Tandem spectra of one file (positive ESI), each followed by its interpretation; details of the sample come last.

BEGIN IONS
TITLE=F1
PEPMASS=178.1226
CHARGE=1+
58.0656 20 C3H8N+
59.0735 1
88.0215 2
91.0543 12 C7H7+ (loss of C4H9NO)
119.0492 45 C8H7O+ (loss of C3H9N)
120.0526 2
135.0620 2
144.0674 2
149.0233 4
150.0272 2
178.1227 100 C11H16NO+ precursor
END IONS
The ion is C11H16NO+. Likely class: Benzene and substituted derivatives. It comes off at 5.1 min.
Ranked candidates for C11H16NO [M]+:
- 0.34 (3-formylphenyl)methyl-trimethylazanium, C[N+](C)(C)Cc1cccc(C=O)c1
- 0.27 (2-formylphenyl)methyl-trimethylazanium, C[N+](C)(C)Cc1ccccc1C=O
- 0.16 trimethyl(phenacyl)azanium, C[N+](C)(C)CC(=O)c1ccccc1
- 0.04 (4-formylphenyl)methyl-trimethylazanium, C[N+](C)(C)Cc1ccc(C=O)cc1
- 0.19 other

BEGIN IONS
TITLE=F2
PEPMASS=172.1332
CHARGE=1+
55.0183 4 C3H3O+
72.0446 5
89.0710 8
95.0855 7 C7H11+ (loss of C2H7NO2)
109.1012 3 C8H13+ (loss of CH5NO2)
119.0855 7 C9H11+ (loss of 2 H2O + NH3)
122.0193 15
132.0036 5
137.0962 36 C9H13O+ (loss of H2O + NH3)
148.9773 6
150.0143 29
154.1227 100 C9H16NO+ (loss of H2O)
155.1071 5 C9H15O2+ (loss of NH3)
155.1259 5
172.1333 59 C9H18NO2+ precursor
END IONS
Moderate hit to gabapentin, NCC1(CC(=O)O)CCCCC1; C9H17NO2 as [M+H]+. The formula is firmer than the structure. Belongs to Organic acids and derivatives / Carboxylic acids and derivatives. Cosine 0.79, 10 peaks. It comes off at 5.1 min.

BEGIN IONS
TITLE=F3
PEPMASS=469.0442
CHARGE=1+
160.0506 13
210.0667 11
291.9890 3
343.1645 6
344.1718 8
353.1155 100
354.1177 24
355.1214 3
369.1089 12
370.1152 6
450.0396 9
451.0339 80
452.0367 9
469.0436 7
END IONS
Not annotated. It comes off at 5.1 min.

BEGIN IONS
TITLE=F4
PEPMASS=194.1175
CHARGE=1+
58.0656 11 C3H8N+
89.0598 6
135.0440 31 C8H7O2+ (loss of C3H9N)
138.0666 6
154.1227 100
194.1176 70 C11H16NO2+ precursor
END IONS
The ion is C11H16NO2+. It comes off at 5.2 min.

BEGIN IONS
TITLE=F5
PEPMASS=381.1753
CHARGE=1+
71.0493 3
75.0443 10 C3H7O2+
81.0336 6 C5H5O+
85.0285 15 C4H5O2+
95.0491 24 C6H7O+
97.0283 3
99.0441 35 C5H7O2+
109.0284 9 C6H5O2+
111.0438 4
125.0599 15 C7H9O2+
127.0388 3
127.0754 11 C7H11O2+
140.0529 20
141.0550 18 C7H9O3+
155.0703 100 C8H11O3+
159.0653 6 C7H11O4+
171.0950 7
173.0808 7 C8H13O4+
END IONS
The ion is C16H29O10+. It comes off at 5.2 min.
Ranked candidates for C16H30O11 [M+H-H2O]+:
- 0.30 COCC1OC(OC2C(COC)OC(O)C(OC)C2O)C(OC)C(O)C1O
- 0.12 COCC1OC(OC2C(COC)OC(O)C(O)C2OC)C(O)C(OC)C1O
- 0.58 other

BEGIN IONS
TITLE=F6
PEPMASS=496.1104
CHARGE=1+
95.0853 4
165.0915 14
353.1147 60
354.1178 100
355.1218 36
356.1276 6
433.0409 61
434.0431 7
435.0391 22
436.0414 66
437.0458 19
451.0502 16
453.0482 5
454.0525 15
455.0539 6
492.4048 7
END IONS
Unknown. It comes off at 5.3 min.

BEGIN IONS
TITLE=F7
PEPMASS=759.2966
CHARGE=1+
59.0496 21 C3H7O+
69.0338 9 C4H5O+
73.0286 25 C3H5O2+
80.0545 10
87.0439 16 C4H7O2+
89.0597 49
102.0674 7
113.0595 5 C6H9O2+
117.0911 6 C6H13O2+
133.0859 40
177.1118 10
180.1021 20 C10H14NO2+
193.0762 5
194.9389 4 C2H4NaO5S2+
395.8898 4
474.1990 8
589.2094 89
590.2113 22
591.2040 6
647.7736 4
749.0483 5
759.2957 100 C37H48N6NaO6S2+ precursor
END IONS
Likely formula C37H48N6O6S2 ([M+Na]+, ion C37H48N6NaO6S2+). Likely class: Carboxylic acids and derivatives. It comes off at 5.3 min.

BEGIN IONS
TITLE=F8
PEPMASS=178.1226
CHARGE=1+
58.0656 19 C3H8N+
59.0734 2
88.0217 1
91.0543 11 C7H7+ (loss of C4H9NO)
119.0492 45 C8H7O+ (loss of C3H9N)
120.0524 3
144.0674 2
149.0236 2
178.1228 100 C11H16NO+ precursor
END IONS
The ion is C11H16NO+. Likely class: Benzene and substituted derivatives. It comes off at 5.4 min.
Ranked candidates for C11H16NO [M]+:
- 0.34 (3-formylphenyl)methyl-trimethylazanium, C[N+](C)(C)Cc1cccc(C=O)c1
- 0.27 (2-formylphenyl)methyl-trimethylazanium, C[N+](C)(C)Cc1ccccc1C=O
- 0.16 trimethyl(phenacyl)azanium, C[N+](C)(C)CC(=O)c1ccccc1
- 0.04 (4-formylphenyl)methyl-trimethylazanium, C[N+](C)(C)Cc1ccc(C=O)cc1
- 0.19 other

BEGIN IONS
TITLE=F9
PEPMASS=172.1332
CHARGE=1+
55.0183 4 C3H3O+
72.0447 6
81.0337 5
89.0710 8
95.0493 5
95.0855 6 C7H11+ (loss of C2H7NO2)
109.1013 4 C8H13+ (loss of CH5NO2)
113.0597 3
119.0856 8 C9H11+ (loss of 2 H2O + NH3)
122.0194 13
132.0035 4
137.0962 38 C9H13O+ (loss of H2O + NH3)
148.9770 5
150.0143 23
154.1228 100 C9H16NO+ (loss of H2O)
155.1071 5 C9H15O2+ (loss of NH3)
155.1262 5
172.1333 60 C9H18NO2+ precursor
END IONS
[M+H]+ of C9H17NO2. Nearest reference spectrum gabapentin, OC(=O)CC1(CN)CCCCC1; the fit is partial, so an isomer is as likely. Compound class: Organic acids and derivatives / Carboxylic acids and derivatives. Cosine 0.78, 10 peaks. It comes off at 5.4 min.

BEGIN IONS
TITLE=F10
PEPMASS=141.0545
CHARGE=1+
53.0391 9 C4H5+ (loss of C3H4O3)
71.0494 6 C4H7O+ (loss of C3H2O2)
74.0967 5
81.0336 35 C5H5O+ (loss of C2H4O2)
85.0650 3
109.0285 100 C6H5O2+ (loss of CH4O)
110.0315 3
111.0441 4 C6H7O2+ (loss of CH2O)
113.0597 22 C6H9O2+ (loss of CO)
113.9638 3
141.0547 15 C7H9O3+ precursor
END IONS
The ion is C7H9O3+. It comes off at 5.5 min.

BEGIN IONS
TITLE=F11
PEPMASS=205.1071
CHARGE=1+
59.0496 6 C3H7O+
67.0546 5 C5H7+
71.0495 24 C4H7O+
75.0444 19 C3H7O2+
81.0337 14 C5H5O+
87.0441 7 C4H7O2+
95.0492 100 C6H7O+
97.0285 6 C5H5O2+
97.0647 9 C6H9O+
99.0441 93 C5H7O2+
101.0598 5 C5H9O2+
111.0438 5 C6H7O2+ (loss of C3H10O3)
113.0605 8 C6H9O2+ (loss of C3H8O3)
113.9638 14
115.0391 4 C5H7O3+ (loss of C4H10O2)
125.0598 39 C7H9O2+ (loss of C2H8O3)
127.0755 24 C7H11O2+ (loss of C2H6O3)
129.0546 4 C6H9O3+ (loss of C3H8O2)
131.9741 6
141.0549 8 C7H9O3+ (loss of C2H8O2)
155.0704 63 C8H11O3+ (loss of CH6O2)
173.0805 9 C8H13O4+ (loss of CH4O)
END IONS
The ion is C9H17O5+. It comes off at 5.6 min.

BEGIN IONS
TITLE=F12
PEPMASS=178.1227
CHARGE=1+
58.0656 20 C3H8N+
88.0217 1
91.0543 11 C7H7+ (loss of C4H9NO)
119.0492 45 C8H7O+ (loss of C3H9N)
120.0525 2
144.0676 2
178.1227 100 C11H16NO+ precursor
END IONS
The ion is C11H16NO+. Likely class: Benzene and substituted derivatives. It comes off at 5.6 min.
Ranked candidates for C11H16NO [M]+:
- 0.34 (3-formylphenyl)methyl-trimethylazanium, C[N+](C)(C)Cc1cccc(C=O)c1
- 0.27 (2-formylphenyl)methyl-trimethylazanium, C[N+](C)(C)Cc1ccccc1C=O
- 0.16 trimethyl(phenacyl)azanium, C[N+](C)(C)CC(=O)c1ccccc1
- 0.04 (4-formylphenyl)methyl-trimethylazanium, C[N+](C)(C)Cc1ccc(C=O)cc1
- 0.19 other

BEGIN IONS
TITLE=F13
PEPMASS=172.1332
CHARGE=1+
55.0183 5 C3H3O+
71.0495 4
72.0447 5
81.0337 9
89.0710 9
95.0493 9
95.0855 6 C7H11+ (loss of C2H7NO2)
99.0440 4
109.1012 4 C8H13+ (loss of CH5NO2)
113.0598 7
119.0856 9 C9H11+ (loss of 2 H2O + NH3)
122.0192 11
127.0757 4
132.0036 4
137.0962 37 C9H13O+ (loss of H2O + NH3)
141.0546 3
148.9772 4
150.0143 22
154.1228 100 C9H16NO+ (loss of H2O)
155.1071 5 C9H15O2+ (loss of NH3)
155.1262 4
172.1333 58 C9H18NO2+ precursor
END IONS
Tentative: gabapentin (C9H17NO2, [M+H]+), NCC1(CC(=O)O)CCCCC1, or a close isomer. Belongs to Organic acids and derivatives / Carboxylic acids and derivatives. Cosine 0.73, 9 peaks. It comes off at 5.6 min.

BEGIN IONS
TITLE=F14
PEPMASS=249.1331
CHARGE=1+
59.0496 26 C3H7O+
69.0338 7 C4H5O+
71.0495 22 C4H7O+
73.0652 48 C4H9O+
81.0337 36 C5H5O+
81.0702 27 C6H9+
85.0285 55 C4H5O2+
87.0441 50 C4H7O2+
95.0491 20 C6H7O+
97.0282 37 C5H5O2+
99.0441 100 C5H7O2+
101.0598 34 C5H9O2+
109.0286 30 C6H5O2+
111.0443 10 C6H7O2+
113.0600 27 C6H9O2+
125.0596 33 C7H9O2+
127.0389 9 C6H7O3+
141.0550 39
143.0703 39 C7H11O3+
155.0708 10 C8H11O3+ (loss of C3H10O3)
167.0706 8 C9H11O3+ (loss of C2H10O3)
173.0813 23 C8H13O4+ (loss of C3H8O2)
END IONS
The ion is C11H21O6+. It comes off at 5.7 min.

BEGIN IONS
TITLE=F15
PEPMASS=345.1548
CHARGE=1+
67.0546 9 C5H7+
71.0494 10 C4H7O+
75.0442 22 C3H7O2+
81.0335 17 C5H5O+
81.0698 5 C6H9+
95.0491 43 C6H7O+
95.0855 6 C7H11+
97.0646 5 C6H9O+
99.0442 33 C5H7O2+
109.0287 41 C6H5O2+
111.0439 34 C6H7O2+
113.0597 46 C6H9O2+
125.0597 29 C7H9O2+
127.0753 19 C7H11O2+
139.0387 19 C7H7O3+
141.0547 92 C7H9O3+
153.0552 6 C8H9O3+
155.0705 100 C8H11O3+
173.0808 5 C8H13O4+
193.0492 24
205.0493 7
327.2315 7
END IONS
The ion is C16H25O8+. It comes off at 5.7 min.

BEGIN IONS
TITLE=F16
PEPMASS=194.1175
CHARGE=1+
58.0657 10 C3H8N+
89.0599 5
95.0489 4
135.0441 31 C8H7O2+ (loss of C3H9N)
138.0656 7
149.0595 3
154.1227 100
167.0707 6
194.1174 59 C11H16NO2+ precursor
END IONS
The ion is C11H16NO2+. It comes off at 5.7 min.

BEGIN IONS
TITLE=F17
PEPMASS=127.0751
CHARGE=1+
53.0391 11 C4H5+ (loss of C3H6O2)
55.0183 2
65.0391 2
67.0546 10 C5H7+ (loss of C2H4O2)
69.0339 8 C4H5O+ (loss of C3H6O)
71.0494 3 C4H7O+ (loss of C3H4O)
81.0337 27 C5H5O+ (loss of C2H6O)
81.0700 12 C6H9+ (loss of CH2O2)
82.0654 6
83.0128 10 C4H3O2+ (loss of C3H8)
84.9598 20
85.0287 5 C4H5O2+ (loss of C3H6)
86.0603 5
92.0182 2
95.0492 61 C6H7O+ (loss of CH4O)
97.0286 5 C5H5O2+ (loss of C2H6)
97.0648 17 C6H9O+ (loss of CH2O)
99.0442 6 C5H7O2+ (loss of C2H4)
102.9703 3
109.0284 18
112.0520 2
127.0754 100 C7H11O2+ precursor
END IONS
The ion is C7H11O2+. May be an in-source fragment. It comes off at 5.7 min.

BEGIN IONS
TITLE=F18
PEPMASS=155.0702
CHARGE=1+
67.0546 7 C5H7+ (loss of C3H4O3)
71.0494 8 C4H7O+ (loss of C4H4O2)
81.0337 4
95.0492 100 C6H7O+ (loss of C2H4O2)
96.0523 3
97.0648 10 C6H9O+ (loss of C2H2O2)
112.0518 3
113.9637 3
123.0441 4 C7H7O2+ (loss of CH4O)
125.0598 10 C7H9O2+ (loss of CH2O)
127.0754 20 C7H11O2+ (loss of CO)
155.0703 30 C8H11O3+ precursor
END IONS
The ion is C8H11O3+. It comes off at 5.7 min.

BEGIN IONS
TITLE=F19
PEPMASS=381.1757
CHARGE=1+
75.0444 10 C3H7O2+
81.0336 6 C5H5O+
85.0285 15 C4H5O2+
95.0492 27 C6H7O+
98.0059 88
99.0441 36 C5H7O2+
109.0283 9 C6H5O2+
113.0597 5 C6H9O2+
125.0597 15 C7H9O2+
127.0391 8 C6H7O3+
127.0754 8 C7H11O2+
140.0528 19
141.0547 17 C7H9O3+
155.0703 100 C8H11O3+
159.0657 6 C7H11O4+
171.0950 16
173.0811 7 C8H13O4+
197.0743 14
250.1592 7
268.1456 8
285.1965 5
296.1428 5
END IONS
The ion is C16H29O10+. It comes off at 5.8 min.
Ranked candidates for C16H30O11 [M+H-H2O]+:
- 0.30 COCC1OC(OC2C(COC)OC(O)C(OC)C2O)C(OC)C(O)C1O
- 0.12 COCC1OC(OC2C(COC)OC(O)C(O)C2OC)C(O)C(OC)C1O
- 0.58 other

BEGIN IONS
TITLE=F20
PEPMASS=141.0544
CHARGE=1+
53.0391 9 C4H5+ (loss of C3H4O3)
55.0184 3
71.0495 6
74.0967 4
81.0336 39 C5H5O+ (loss of C2H4O2)
85.0648 3
109.0285 100 C6H5O2+ (loss of CH4O)
110.0315 3
111.0441 4
113.0597 22 C6H9O2+ (loss of CO)
113.9639 3
141.0546 15 C7H9O3+ precursor
END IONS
Level 3: related to the [M+H]+ ion of 2,3,4-Trihydroxybenzaldehyde, O=Cc1ccc(O)c(O)c1O, with +H2 -O (-13.9793 Da). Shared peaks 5, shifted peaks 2. So [M+H]+ of C7H8O3. Most simply a carbonyl reduced to CH2, position undetermined. The link is tentative. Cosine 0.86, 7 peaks. May be an in-source fragment of F19. It comes off at 5.8 min.

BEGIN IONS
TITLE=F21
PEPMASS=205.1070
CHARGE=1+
67.0546 5 C5H7+
71.0494 23 C4H7O+
75.0443 24 C3H7O2+
81.0337 13 C5H5O+
85.0285 4 C4H5O2+
87.0444 7 C4H7O2+
95.0492 100 C6H7O+
97.0284 4 C5H5O2+
97.0648 12 C6H9O+
99.0441 92 C5H7O2+
101.0596 5 C5H9O2+
109.0284 5 C6H5O2+ (loss of C3H12O3)
111.0442 5 C6H7O2+ (loss of C3H10O3)
113.0597 8 C6H9O2+ (loss of C3H8O3)
113.9636 13
123.0441 6 C7H7O2+ (loss of C2H10O3)
125.0597 38 C7H9O2+ (loss of C2H8O3)
127.0753 26 C7H11O2+ (loss of C2H6O3)
131.9742 5
141.0548 11 C7H9O3+ (loss of C2H8O2)
155.0703 65 C8H11O3+ (loss of CH6O2)
173.0808 8 C8H13O4+ (loss of CH4O)
END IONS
The ion is C9H17O5+. It comes off at 5.9 min.

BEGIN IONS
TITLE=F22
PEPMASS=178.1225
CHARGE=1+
58.0656 19 C3H8N+
59.0733 2
88.0216 1
91.0542 10 C7H7+ (loss of C4H9NO)
119.0492 46 C8H7O+ (loss of C3H9N)
120.0523 2
178.1228 100 C11H16NO+ precursor
END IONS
The ion is C11H16NO+. Likely class: Benzene and substituted derivatives. It comes off at 5.9 min.
Ranked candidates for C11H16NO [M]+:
- 0.34 (3-formylphenyl)methyl-trimethylazanium, C[N+](C)(C)Cc1cccc(C=O)c1
- 0.27 (2-formylphenyl)methyl-trimethylazanium, C[N+](C)(C)Cc1ccccc1C=O
- 0.16 trimethyl(phenacyl)azanium, C[N+](C)(C)CC(=O)c1ccccc1
- 0.04 (4-formylphenyl)methyl-trimethylazanium, C[N+](C)(C)Cc1ccc(C=O)cc1
- 0.19 other

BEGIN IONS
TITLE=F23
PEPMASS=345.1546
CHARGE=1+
67.0547 7 C5H7+
71.0495 16 C4H7O+
75.0444 31 C3H7O2+
81.0337 29 C5H5O+
89.0597 7 C4H9O2+
95.0493 61 C6H7O+
97.0283 7 C5H5O2+
97.0648 6 C6H9O+
99.0441 42 C5H7O2+
101.0600 12 C5H9O2+
109.0284 49 C6H5O2+
111.0441 36 C6H7O2+
113.0594 46 C6H9O2+
123.0446 6 C7H7O2+
125.0598 42 C7H9O2+
127.0757 27 C7H11O2+
139.0392 23 C7H7O3+
141.0547 98 C7H9O3+
155.0704 100 C8H11O3+
173.0804 7 C8H13O4+
309.2198 6
327.2319 14
END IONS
The ion is C16H25O8+. It comes off at 5.9 min.

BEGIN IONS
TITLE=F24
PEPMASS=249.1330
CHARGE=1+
59.0495 25 C3H7O+
71.0494 24 C4H7O+
73.0651 46 C4H9O+
75.0442 8 C3H7O2+
81.0337 28 C5H5O+
83.0492 8 C5H7O+
85.0285 55 C4H5O2+
87.0442 49 C4H7O2+
95.0492 14 C6H7O+
97.0285 44 C5H5O2+
97.0648 16 C6H9O+
99.0441 100 C5H7O2+
101.0597 32 C5H9O2+
109.0284 24 C6H5O2+
111.0440 14 C6H7O2+
113.0597 30 C6H9O2+
125.0599 31 C7H9O2+
127.0390 16 C6H7O3+
141.0549 32
143.0705 35 C7H11O3+
155.0706 17 C8H11O3+ (loss of C3H10O3)
173.0814 27 C8H13O4+ (loss of C3H8O2)
END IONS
The ion is C11H21O6+. It comes off at 6.0 min.

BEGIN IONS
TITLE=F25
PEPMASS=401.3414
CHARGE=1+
69.0702 14 C5H9+
81.0700 17 C6H9+
95.0855 24 C7H11+
107.0855 14 C8H11+
109.1012 27 C8H13+
127.1118 12 C8H15O+
133.1011 12 C10H13+
135.1169 14 C10H15+
145.1013 17 C11H13+
147.1167 13 C11H15+
159.1169 17 C12H15+
199.1481 12 C15H19+
213.1640 17 C16H21+
215.1797 15 C16H23+
227.1792 13 C17H23+
253.1947 27
255.2106 17 C19H27+
281.2248 11
365.3206 40 C27H41+ (loss of 2 H2O)
383.3311 100 C27H43O+ (loss of H2O)
384.3345 17
401.3412 18 C27H45O2+ precursor
END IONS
The ion is C27H45O2+. Likely class: Steroids and steroid derivatives. It comes off at 6.0 min.

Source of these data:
Source: Homo sapiens
MS platform: Q Exactive
Preparation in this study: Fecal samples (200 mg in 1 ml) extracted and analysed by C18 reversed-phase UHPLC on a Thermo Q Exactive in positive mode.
Sample: method: C18 RP UHPLC positive, Q Exactive; treatment: stored dry (no buffer); material: stool
Study: Neurogerm Core buffer-stored samples.
Tags: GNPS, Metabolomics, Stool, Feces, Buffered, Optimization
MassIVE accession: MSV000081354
